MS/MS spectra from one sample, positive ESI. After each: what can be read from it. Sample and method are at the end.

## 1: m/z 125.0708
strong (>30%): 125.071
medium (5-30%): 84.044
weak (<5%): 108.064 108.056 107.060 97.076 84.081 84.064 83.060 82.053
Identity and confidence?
The ion is C6H9N2O+. (p = 1.00). Elutes at 9.7 min.
Assigned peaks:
- m/z 125.071 C6H9N2O+ precursor
- m/z 107.060 C6H7N2+ (loss of H2O)
- m/z 84.044 C4H6NO+ (loss of C2H3N)
- m/z 83.060 C4H7N2+ (loss of C2H2O)

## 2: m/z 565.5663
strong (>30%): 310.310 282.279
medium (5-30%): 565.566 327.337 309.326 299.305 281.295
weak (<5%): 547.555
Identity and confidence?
The ion is C36H73N2O2+. Likely class: Fatty Acyls. (p = 1.00). Elutes at 8.0 min.
Assigned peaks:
- m/z 565.566 C36H73N2O2+ precursor
- m/z 327.337 C20H43N2O+
- m/z 310.310 C20H40NO+
- m/z 309.326 C20H41N2+
- m/z 299.305 C18H39N2O+
- m/z 282.279 C18H36NO+
- m/z 281.295 C18H37N2+

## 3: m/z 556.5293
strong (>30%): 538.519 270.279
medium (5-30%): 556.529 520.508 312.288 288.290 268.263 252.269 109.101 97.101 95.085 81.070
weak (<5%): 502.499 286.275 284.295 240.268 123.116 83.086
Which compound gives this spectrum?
Likely formula C34H69NO4 ([M+H]+, ion C34H70NO4+). Likely class: Sphingolipids. (p = 0.99). Elutes at 8.0 min.
Assigned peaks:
- m/z 556.529 C34H70NO4+ precursor
- m/z 538.519 C34H68NO3+ (loss of H2O)
- m/z 520.508 C34H66NO2+ (loss of 2 H2O)
- m/z 312.288 C19H38NO2+
- m/z 288.290 C17H38NO2+
- m/z 270.279 C17H36NO+
- m/z 268.263 C17H34NO+
- m/z 252.269 C17H34N+
- m/z 109.101 C8H13+
- m/z 97.101 C7H13+
- m/z 95.085 C7H11+
- m/z 83.086 C6H11+
- m/z 81.070 C6H9+

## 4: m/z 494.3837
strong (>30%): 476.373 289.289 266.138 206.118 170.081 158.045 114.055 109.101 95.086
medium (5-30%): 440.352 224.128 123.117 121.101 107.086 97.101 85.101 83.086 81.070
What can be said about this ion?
Likely formula C29H51NO5 ([M+H]+, ion C29H52NO5+). (p = 0.86). Elutes at 7.5 min.
Assigned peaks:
- m/z 476.373 C29H50NO4+ (loss of H2O)
- m/z 440.352 C29H46NO2+ (loss of 3 H2O)
- m/z 289.289 C21H37+
- m/z 266.138 C14H20NO4+
- m/z 224.128 C12H18NO3+
- m/z 206.118 C12H16NO2+
- m/z 170.081 C8H12NO3+
- m/z 158.045 C6H8NO4+
- m/z 123.117 C9H15+
- m/z 121.101 C9H13+
- m/z 114.055 C5H8NO2+
- m/z 109.101 C8H13+
- m/z 107.086 C8H11+
- m/z 97.101 C7H13+
- m/z 95.086 C7H11+
- m/z 85.101 C6H13+
- m/z 83.086 C6H11+
- m/z 81.070 C6H9+

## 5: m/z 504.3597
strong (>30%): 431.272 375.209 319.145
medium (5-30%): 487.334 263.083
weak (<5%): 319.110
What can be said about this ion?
The ion is C30H51NO3P+. Another ion of the same compound would help confirm this. (p = 0.93). Elutes at 7.5 min.
Assigned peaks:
- m/z 487.334 C30H48O3P+ (loss of NH3)
- m/z 431.272 C26H40O3P+ (loss of C4H11N)
- m/z 375.209 C22H32O3P+
- m/z 319.145 C18H24O3P+
- m/z 263.083 C14H16O3P+

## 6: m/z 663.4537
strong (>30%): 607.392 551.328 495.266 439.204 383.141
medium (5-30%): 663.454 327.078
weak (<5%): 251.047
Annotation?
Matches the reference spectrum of Tris(2,4-di-tert-butylphenyl)phosphate. Formula C42H63O4P, ion [M+H]+, structure CC(C)(C)c1ccc(OP(=O)(Oc2ccc(C(C)(C)C)cc2C(C)(C)C)Oc2ccc(C(C)(C)C)cc2C(C)(C)C)c(C(C)(C)C)c1. Isomers are not excluded. Elutes at 8.7 min.
Assigned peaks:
- m/z 663.454 C42H64O4P+ precursor
- m/z 607.392 C38H56O4P+ (loss of C4H8)
- m/z 551.328 C34H48O4P+
- m/z 495.266 C30H40O4P+
- m/z 439.204 C26H32O4P+
- m/z 383.141 C22H24O4P+

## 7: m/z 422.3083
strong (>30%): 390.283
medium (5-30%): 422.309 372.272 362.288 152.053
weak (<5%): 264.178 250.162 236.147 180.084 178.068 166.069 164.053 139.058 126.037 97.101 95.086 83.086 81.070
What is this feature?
Best ion formula, uncertain: C25H44NO2S+. (p = 0.57). Elutes at 8.0 min.
Assigned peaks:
- m/z 422.309 C25H44NO2S+ precursor
- m/z 390.283 C24H40NOS+ (loss of CH4O)
- m/z 372.272 C24H38NS+ (loss of CH6O2)
- m/z 362.288 C23H40NS+ (loss of C2H4O2)
- m/z 166.069 C9H12NS+
- m/z 152.053 C8H10NS+

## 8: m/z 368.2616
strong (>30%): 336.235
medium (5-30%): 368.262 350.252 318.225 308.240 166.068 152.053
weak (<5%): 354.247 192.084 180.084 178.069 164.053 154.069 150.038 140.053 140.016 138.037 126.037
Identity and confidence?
Likely formula C21H37NO2S ([M+H]+, ion C21H38NO2S+). Likely class: Azoles. (p = 0.97). Elutes at 7.6 min.
Ranked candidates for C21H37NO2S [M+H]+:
- 15% CCCCCCCCCCCCCCCc1sc(C)nc1C(=O)OC (in silico)
- 6% CCCCCCCCCCCCCCCCc1scnc1C(=O)OC (in silico)
- 4% methyl 2-amino-5-pentadecylthiophene-3-carboxylate, CCCCCCCCCCCCCCCc1cc(C(=O)OC)c(N)s1
- 75% none of these
Assigned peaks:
- m/z 368.262 C21H38NO2S+ precursor
- m/z 350.252 C21H36NOS+ (loss of H2O)
- m/z 336.235 C20H34NOS+ (loss of CH4O)
- m/z 318.225 C20H32NS+ (loss of CH6O2)
- m/z 308.240 C19H34NS+ (loss of C2H4O2)
- m/z 166.068 C9H12NS+
- m/z 152.053 C8H10NS+

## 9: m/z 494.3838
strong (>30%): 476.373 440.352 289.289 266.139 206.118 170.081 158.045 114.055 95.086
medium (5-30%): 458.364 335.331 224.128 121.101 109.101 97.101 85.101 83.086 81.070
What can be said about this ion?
Likely formula C29H51NO5 ([M+H]+, ion C29H52NO5+). (p = 0.86). Elutes at 7.5 min.
Assigned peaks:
- m/z 476.373 C29H50NO4+ (loss of H2O)
- m/z 458.364 C29H48NO3+ (loss of 2 H2O)
- m/z 440.352 C29H46NO2+ (loss of 3 H2O)
- m/z 335.331 C23H43O+
- m/z 289.289 C21H37+
- m/z 266.139 C14H20NO4+
- m/z 224.128 C12H18NO3+
- m/z 206.118 C12H16NO2+
- m/z 170.081 C8H12NO3+
- m/z 158.045 C6H8NO4+
- m/z 121.101 C9H13+
- m/z 114.055 C5H8NO2+
- m/z 109.101 C8H13+
- m/z 97.101 C7H13+
- m/z 95.086 C7H11+
- m/z 85.101 C6H13+
- m/z 83.086 C6H11+
- m/z 81.070 C6H9+

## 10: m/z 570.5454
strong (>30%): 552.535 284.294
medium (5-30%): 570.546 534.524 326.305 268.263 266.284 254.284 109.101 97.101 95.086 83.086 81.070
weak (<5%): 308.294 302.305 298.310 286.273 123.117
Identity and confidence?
Likely formula C35H71NO4 ([M+H]+, ion C35H72NO4+). Likely class: Sphingolipids. (p = 0.99). Elutes at 8.3 min.
Assigned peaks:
- m/z 570.546 C35H72NO4+ precursor
- m/z 552.535 C35H70NO3+ (loss of H2O)
- m/z 534.524 C35H68NO2+ (loss of 2 H2O)
- m/z 326.305 C20H40NO2+
- m/z 302.305 C18H40NO2+
- m/z 284.294 C18H38NO+
- m/z 268.263 C17H34NO+
- m/z 266.284 C18H36N+
- m/z 254.284 C17H36N+
- m/z 109.101 C8H13+
- m/z 97.101 C7H13+
- m/z 95.086 C7H11+
- m/z 83.086 C6H11+
- m/z 81.070 C6H9+

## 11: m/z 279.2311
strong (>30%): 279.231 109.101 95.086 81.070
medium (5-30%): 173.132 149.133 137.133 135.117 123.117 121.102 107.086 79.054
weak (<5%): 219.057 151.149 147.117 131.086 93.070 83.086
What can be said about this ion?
Level 3: C18H30O2 | [M+H]+ | FA 18:3 or isomer. Double-bond position and branching are not determined. Elutes at 8.5 min.
Assigned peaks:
- m/z 279.231 C18H31O2+ precursor
- m/z 151.149 C11H19+
- m/z 149.133 C11H17+
- m/z 147.117 C11H15+
- m/z 137.133 C10H17+
- m/z 135.117 C10H15+
- m/z 131.086 C10H11+
- m/z 123.117 C9H15+
- m/z 121.102 C9H13+
- m/z 109.101 C8H13+
- m/z 107.086 C8H11+
- m/z 95.086 C7H11+
- m/z 93.070 C7H9+
- m/z 83.086 C6H11+
- m/z 81.070 C6H9+
- m/z 79.054 C6H7+

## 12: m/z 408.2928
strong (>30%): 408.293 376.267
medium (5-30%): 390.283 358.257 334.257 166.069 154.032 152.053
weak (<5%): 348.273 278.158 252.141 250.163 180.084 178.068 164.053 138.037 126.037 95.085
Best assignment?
Best formula C24H41NO2S as [M+H]+; not identified further. Elutes at 7.9 min.
Assigned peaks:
- m/z 408.293 C24H42NO2S+ precursor
- m/z 390.283 C24H40NOS+ (loss of H2O)
- m/z 376.267 C23H38NOS+ (loss of CH4O)
- m/z 358.257 C23H36NS+ (loss of CH6O2)
- m/z 334.257 C21H36NS+ (loss of C3H6O2)
- m/z 166.069 C9H12NS+
- m/z 154.032 C7H8NOS+
- m/z 152.053 C8H10NS+

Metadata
Sample origin: Homo sapiens
Mass spectrometer: Q Exactive
Study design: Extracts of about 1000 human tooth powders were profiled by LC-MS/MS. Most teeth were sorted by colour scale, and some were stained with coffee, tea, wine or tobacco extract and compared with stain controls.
Run details: material: tooth powder; extract: methanol-water (1:1); method: C18 reverse phase, ESI positive, Q Exactive; clinical group: no disease reported
Dataset: phase2 1000 teeth
